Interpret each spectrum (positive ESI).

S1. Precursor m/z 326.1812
69.0338:11[C4H5O+] 83.0857:32[C6H11+] 85.0285:100[C4H5O2+] 91.0391:7[C3H7O3+] 97.0285:27[C5H5O2+] 101.0962:22[C6H13O+] 109.0285:11[C6H5O2+] 127.0392:33[C6H7O3+] 145.0498:49[C6H9O4+] 163.0599:7[C6H11O5+]
Result: Likely formula C13H24O8 ([M+NH4]+, ion C13H28NO8+). Likely class: Fatty Acyls. Estimated probability 0.97. RT 150 s.

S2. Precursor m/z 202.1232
173.0837:1 174.0916:27[C11H12NO+ (C2H4 lost)] 175.0949:3 202.1231:100[C13H16NO+ (precursor)]
Result: Composition C13H16NO+; not identified further. Likely class: Quinolines and derivatives. Estimated probability 0.99. RT 165 s.
Chance of each structure for C13H15NO [M+H]+: 6-ethoxy-2,4-dimethylquinoline, CCOc1ccc2nc(C)cc(C)c2c1, p=0.26 | not listed, p=0.74

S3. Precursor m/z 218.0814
95.0492:100[C6H7O+] 144.0812:53[C10H10N+ (C2H2O3 lost)] 146.0602:19[C9H8NO+ (C3H4O2 lost)] 154.0654:25[C11H8N+ (CH2O2 + H2O lost)] 172.0758:94[C11H10NO+ (CH2O2 lost)] 176.0709:33[C10H10NO2+ (C2H2O lost)] 182.0605:19[C12H8NO+ (2 H2O lost)] 190.0868:27[C11H12NO2+ (CO lost)] 200.0711:92[C12H10NO2+ (H2O lost)] 218.0809:25[C12H12NO3+ (precursor)]
Result: Composition C12H12NO3+; not identified further. Estimated probability 0.99. RT 152 s.
Chance of each structure for C12H13NO4 [M+H-H2O]+: O=Cc1ccc(CO)n1Cc1ccc(CO)o1, p=0.30 | not listed, p=0.70

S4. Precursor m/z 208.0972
84.9598:16 91.0543:4 120.0810:100[C8H10N+ (C3H4O3 lost)] 121.0843:10 125.9868:4 143.9974:5 162.0912:10[C10H12NO+ (CH2O2 lost)] 166.0863:22[C9H12NO2+ (C2H2O lost)] 184.9700:3 208.0972:4[C11H14NO3+ (precursor)]
Result: C11H13NO3, [M+H]+: N-acetylphenylalanine or an isomer (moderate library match). CC(=O)NC(Cc1ccccc1)C(=O)O. Compound class: Organic acids and derivatives / Carboxylic acids and derivatives. RT 158 s.

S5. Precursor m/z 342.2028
72.0810:23[C4H10N+] 84.0445:8[C4H6NO+] 86.0966:43[C5H12N+] 114.0664:100[C4H8N3O+] 118.0866:16[C5H12NO2+] 132.1020:25[C6H14NO2+] 183.1136:7[C9H15N2O2+] 255.1511:5 324.1927:15[C16H26N3O4+ (H2O lost)] 342.2025:8[C16H28N3O5+ (precursor)]
Result: Ion formula probably C16H28N3O5+. Estimated probability 0.75. RT 163 s.

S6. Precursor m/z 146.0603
58.0656:7 72.0811:5 91.0543:6[C7H7+ (C2HNO lost)] 100.1121:45 101.1156:5 118.0653:100[C8H8N+ (CO lost)] 119.0687:9 122.0194:4 123.9647:7 146.0603:45[C9H8NO+ (precursor)]
Result: Composition C9H8NO+; not identified further. Likely class: Indoles and derivatives. Estimated probability 1.00. RT 173 s.

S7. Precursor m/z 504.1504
73.0287:12[C3H5O2+] 85.0284:5[C4H5O2+] 91.8893:11 151.9038:6 162.0550:100[C9H8NO2+] 163.0583:7 177.0553:6[C10H9O3+] 190.0502:30[C10H8NO3+] 208.0606:16[C10H10NO4+] 378.0529:5
Result: Ion formula probably C24H26NO11+. Estimated probability 0.81. RT 169 s.

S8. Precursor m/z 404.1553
91.0542:75[C7H7+] 91.8888:3 92.0576:4 121.0287:7[C7H5O2+] 137.0600:12[C8H9O2+] 141.0187:12[C6H5O4+] 161.0963:3 193.0864:100[C11H13O3+] 194.0899:11 211.0967:16[C11H15O4+]
Result: Likely formula C17H22O10 ([M+NH4]+, ion C17H26NO10+). Likely class: Organooxygen compounds. Estimated probability 0.98. RT 157 s.
Chance of each structure for C17H22O10 [M+NH4]+: O=C(Cc1ccccc1)OCC(CO)OC1OC(C(=O)O)C(O)C(O)C1O (in silico), p=0.07 | O=C(Cc1ccccc1)OCC(O)COC1OC(C(=O)O)C(O)C(O)C1O (in silico), p=0.04 | not listed, p=0.89

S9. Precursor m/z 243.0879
86.0966:1 172.0869:17[C10H10N3+ (C2HNO2 lost)] 173.0906:1 174.1034:1 198.0665:2[C11H8N3O+ (CH3NO lost)] 200.0823:3[C11H10N3O+ (HNCO lost)] 216.0769:13[C11H10N3O2+ (HCN lost)] 217.0803:3 218.0924:1 243.0877:100[C12H11N4O2+ (precursor)]
Result: [M+H]+ of lumichrome (C12H10N4O2); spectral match. Cc1cc2nc3[nH]c(=O)[nH]c(=O)c3nc2cc1C. Compound class: Organoheterocyclic compounds / Pteridines and derivatives. RT 181 s.

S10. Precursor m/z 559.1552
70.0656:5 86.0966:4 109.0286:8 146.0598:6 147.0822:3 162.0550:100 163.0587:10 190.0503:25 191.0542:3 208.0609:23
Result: Unknown. RT 168 s.

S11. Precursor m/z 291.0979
104.1071:49 130.0654:100[C9H8N+] 159.0916:63[C10H11N2+] 170.0601:19[C11H8NO+] 184.0747:31 185.0709:33[C11H9N2O+] 188.0710:60[C11H10NO2+] 201.1028:24[C12H13N2O+ (C2H2O4 lost)] 227.0815:65[C13H11N2O2+ (CH2O2 + H2O lost)] 245.0920:89[C13H13N2O3+ (CH2O2 lost)]
Result: Best formula C14H14N2O5 as [M+H]+; not identified further. RT 168 s.

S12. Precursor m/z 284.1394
70.0655:4 80.9479:3 115.0868:2[C5H11N2O+] 130.0654:100[C9H8N+ indolylmethyl (quinolinium)] 131.0688:10 132.0810:6[C9H10N+ (*Cc1c[nH]c2ccccc12)] 159.0917:3[C10H11N2+ tryptophan immonium] 170.0601:13[C11H8NO+] 267.1126:2 284.1396:15[C16H18N3O2+ (precursor)]
Result: cyclo(L-Trp-L-Pro), C16H17N3O2, [M+H]+, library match (level 2). SMILES O=C1NC(Cc2c[nH]c3ccccc23)C(=O)N2CCCC12. Belongs to Organic acids and derivatives / Carboxylic acids and derivatives. RT 175 s.

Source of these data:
Source: Mus musculus
Acquired on: Q Exactive
Sample: blank or medium control
Material: feces
Title: Mono-Colonized GF Reporter Mice
Tags: Germ-free, Mouse
